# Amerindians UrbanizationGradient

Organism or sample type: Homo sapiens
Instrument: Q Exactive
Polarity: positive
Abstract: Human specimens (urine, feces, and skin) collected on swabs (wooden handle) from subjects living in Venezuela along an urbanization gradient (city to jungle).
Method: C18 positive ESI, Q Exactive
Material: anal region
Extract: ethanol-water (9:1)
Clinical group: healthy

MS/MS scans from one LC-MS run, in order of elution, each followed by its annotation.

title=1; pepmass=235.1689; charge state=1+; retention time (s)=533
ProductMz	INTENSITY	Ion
57.0703	25	C4H9+
67.0547	18	C5H7+
69.0702	17	C5H9+
81.0698	35	C6H9+
83.0855	9	C6H11+
88.0213	8
93.0697	7	C7H9+
95.0854	41	C7H11+
97.1009	6	C7H13+
107.0856	5	C8H11+
109.0649	7	C7H9O+
109.1013	34	C8H13+
113.9634	8
119.0856	8	C9H11+
123.1167	7	C9H15+
131.9739	5
133.1010	7
147.1171	7	C11H15+
175.0753	8
179.1071	22	C11H15O2+
217.1241	6
235.1690	100	C15H23O2+ precursor
END
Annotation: Likely formula C15H22O2 ([M+H]+, ion C15H23O2+). (p = 0.85)

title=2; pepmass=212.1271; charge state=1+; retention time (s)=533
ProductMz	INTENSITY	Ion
55.0548	37	C4H7+
56.9653	30
57.0704	33	C4H9+
69.0703	28	C5H9+
71.0859	25	C5H11+
81.0702	31	C6H9+
83.0857	70	C6H11+
93.0698	23	C7H9+
95.0851	36	C7H11+
99.0441	42	C5H7O2+
107.0854	27	C8H11+
109.1012	26	C8H13+
125.0596	47	C7H9O2+
126.0913	100	C7H12NO+
133.1015	20
135.0805	22	C9H11O+
151.0390	25
153.0909	23	C9H13O2+
166.1226	23	C10H16NO+
167.0706	24	C9H11O3+
194.1171	56	C11H16NO2+
212.1282	72	C11H18NO3+ precursor
END
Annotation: The ion is C11H18NO3+. (p = 1.00)

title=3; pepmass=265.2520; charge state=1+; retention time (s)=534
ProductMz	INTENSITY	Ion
55.0548	27	C4H7+
57.0703	31	C4H9+
67.0546	48	C5H7+
69.0702	53	C5H9+
71.0858	24	C5H11+
81.0699	47	C6H9+
83.0857	56	C6H11+
85.0650	18	C5H9O+
93.0700	34	C7H9+
95.0855	80	C7H11+
97.1012	54	C7H13+
99.0442	18
107.0855	32	C8H11+
109.1012	50	C8H13+
111.1170	20	C8H15+
121.1014	45
123.1167	18	C9H15+
135.1169	53	C10H15+
149.1324	29	C11H17+
247.1329	19
247.2412	43	C18H31+
265.2518	100	C18H33O+ precursor
END
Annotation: The ion is C18H33O+. Likely class: Fatty Acyls. (p = 1.00)

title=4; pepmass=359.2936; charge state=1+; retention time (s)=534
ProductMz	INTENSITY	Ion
67.0546	21	C5H7+
69.0702	12	C5H9+
81.0701	96	C6H9+
83.0857	25	C6H11+
93.0698	25	C7H9+
95.0855	99	C7H11+
107.0853	41	C8H11+
109.1012	61	C8H13+
121.1012	68
123.1167	22	C9H15+
133.1011	21
135.1170	96	C10H15+
147.1169	20	C11H15+
149.1324	90	C11H17+
163.1480	47	C12H19+
177.1640	28	C13H21+
189.1634	20	C14H21+
195.1378	46	C12H19O2+
203.1799	19	C15H23+
249.1847	18	C16H25O2+
323.2730	32	C24H35+
359.2943	100	C24H39O2+ precursor
END
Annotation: Putatively Lithocholic acid (C24H40O3, [M+H-H2O]+): CC(CCC(=O)O)C1CCC2C3CCC4CC(O)CCC4(C)C3CCC12C. (Steroids and steroid derivatives)

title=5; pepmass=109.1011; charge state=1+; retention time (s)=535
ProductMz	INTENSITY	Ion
55.0547	6	C4H7+
67.0546	100	C5H7+
67.9352	66
68.9353	6
79.0545	12	C6H7+
81.0337	8
81.0700	28	C6H9+
85.0069	5
87.0041	15
105.0033	6
107.0856	5
109.1012	69	C8H13+ precursor
END
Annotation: The ion is C8H13+. (p = 0.98).
Ranked candidates for C8H12 [M+H]+: 4-Vinylcyclohexene, C=CC1CC=CCC1 0.06; 1,3-Octadiene, C1=CCCCCC=C1 0.04; not listed 0.90

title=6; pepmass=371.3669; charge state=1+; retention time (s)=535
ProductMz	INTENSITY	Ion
57.0704	14	C4H9+
67.0546	19	C5H7+
69.0702	21	C5H9+
81.0701	79	C6H9+
83.0856	27	C6H11+
93.0699	13	C7H9+
95.0855	100	C7H11+
97.1012	24	C7H13+
107.0856	18	C8H11+
109.1012	86	C8H13+
111.1170	17	C8H15+
121.1012	32
123.1168	40	C9H15+
135.1168	51	C10H15+
137.1325	20	C10H17+
149.1326	56	C11H17+
151.1481	16	C11H19+
163.1482	35	C12H19+
177.1639	19	C13H21+
189.1632	11	C14H21+
203.1792	13	C15H23+
371.3673	47	C27H47+ precursor
END
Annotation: The ion is C27H47+. Likely class: Steroids and steroid derivatives. (p = 1.00)

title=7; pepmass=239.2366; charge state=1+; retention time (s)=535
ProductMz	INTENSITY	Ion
55.0547	11	C4H7+
57.0704	100	C4H9+
67.0546	34	C5H7+
69.0702	29	C5H9+
71.0858	67	C5H11+
81.0700	54	C6H9+
83.0857	33	C6H11+
85.1013	37	C6H13+
93.0698	11	C7H9+
95.0855	71	C7H11+
97.1013	17	C7H13+
107.0857	4	C8H11+
109.0648	5
109.1011	37	C8H13+
111.0805	4	C7H11O+
119.0857	9
121.1009	10
123.0805	8
123.1167	11	C9H15+
133.1011	9
135.0802	4
203.1790	4
END
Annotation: The ion is C16H31O+. Likely class: Fatty Acyls. (p = 1.00)

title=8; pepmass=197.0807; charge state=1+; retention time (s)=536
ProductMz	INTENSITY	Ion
57.0704	14	C4H9+
67.0547	16	C5H7+
69.0701	8	C5H9+
71.0494	8	C4H7O+
73.0288	32	C3H5O2+
81.0700	18	C6H9+
93.0698	12	C7H9+
95.0490	13	C6H7O+
95.0853	24	C7H11+
107.0855	13	C8H11+
109.1010	17	C8H13+
125.0597	31	C7H9O2+
133.1014	25
137.0596	20	C8H9O2+
137.0963	15
151.0389	100	C8H7O3+
151.0754	20	C9H11O2+
151.1119	13
161.0962	14
179.0706	40	C10H11O3+
179.1063	23
197.0809	19	C10H13O4+ precursor
END
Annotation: Likely formula C10H12O4 ([M+H]+, ion C10H13O4+). (p = 0.94).
Ranked candidates for C10H12O4 [M+H]+: beta-Hydroxypropiovanillone, COc1cc(C(=O)CCO)ccc1O 0.05; COc1ccc(O)c(C(=O)CCO)c1 (in silico) 0.04; COc1ccc(C(=O)CCO)c(O)c1 (in silico) 0.03; not listed 0.88

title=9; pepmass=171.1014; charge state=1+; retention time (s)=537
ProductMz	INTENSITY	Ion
55.0547	100	C4H7+
56.9653	16
57.0704	11	C4H9+
67.0546	26	C5H7+
69.0338	11	C4H5O+
69.0702	29	C5H9+
72.0446	51
79.0544	24	C6H7+
81.0701	26	C6H9+
83.0492	15	C5H7O+
83.0857	70	C6H11+
89.0710	77
93.0698	18	C7H9+
95.0855	9	C7H11+
97.0649	10	C6H9O+
97.1013	88	C7H13+
107.0856	37	C8H11+
111.0441	24	C6H7O2+
125.0961	31
139.0391	25
148.9773	9
153.0914	11	C9H13O2+
END
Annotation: The ion is C9H15O3+. (p = 1.00).
Ranked candidates: Azelaic acid, O=C(O)CCCCCCCC(=O)O as [M+H-H2O]+ 0.23; 3-pentan-3-yloxolane-2,5-dione, CCC(CC)C1CC(=O)OC1=O as [M+H]+ 0.04; not listed 0.73

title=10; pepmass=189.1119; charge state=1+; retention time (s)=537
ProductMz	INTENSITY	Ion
67.0546	19	C5H7+
79.0545	25	C6H7+
81.0700	27	C6H9+
84.9600	18
93.0702	55	C7H9+
95.0856	33	C7H11+
97.1013	81	C7H13+
99.0806	17	C6H11O+
105.0702	17	C8H9+
107.0856	100	C8H11+
108.8509	13
109.1013	26	C8H13+
119.0854	23
120.9655	20
121.9725	52
124.0846	15
125.0966	51
130.0650	15
133.1011	30
135.0456	15
147.0797	16
147.1167	27
END
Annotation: Likely formula C9H16O4 ([M+H]+, ion C9H17O4+). (p = 0.95)

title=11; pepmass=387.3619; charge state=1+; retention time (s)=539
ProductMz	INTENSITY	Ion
57.0704	24	C4H9+
69.0701	27	C5H9+
71.0859	33	C5H11+
81.0701	61	C6H9+
83.0856	37	C6H11+
95.0855	70	C7H11+
97.1015	24	C7H13+
107.0855	26	C8H11+
109.1013	61	C8H13+
111.1169	23	C8H15+
119.0854	23	C9H11+
121.1012	34
123.1168	29	C9H15+
133.1013	30
135.1167	80	C10H15+
147.1168	66	C11H15+
149.1326	31	C11H17+
161.1326	59	C12H17+
175.1482	33	C13H19+
201.1639	24	C15H21+
215.1792	22	C16H23+
369.3514	100	C27H45+
END
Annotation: Likely formula C27H46O ([M+H]+, ion C27H47O+). Likely class: Steroids and steroid derivatives. (p = 0.96).
Ranked candidates for C27H46O [M+H]+: Cholestan-3-One, CC(C)CCCC(C)C1CCC2C3CCC4CC(=O)CCC4(C)C3CCC12C 0.15; CC(C)CCCC(C)C1CCC2C3CCC4CC(O)CCC45CC35CCC12C 0.05; not listed 0.80
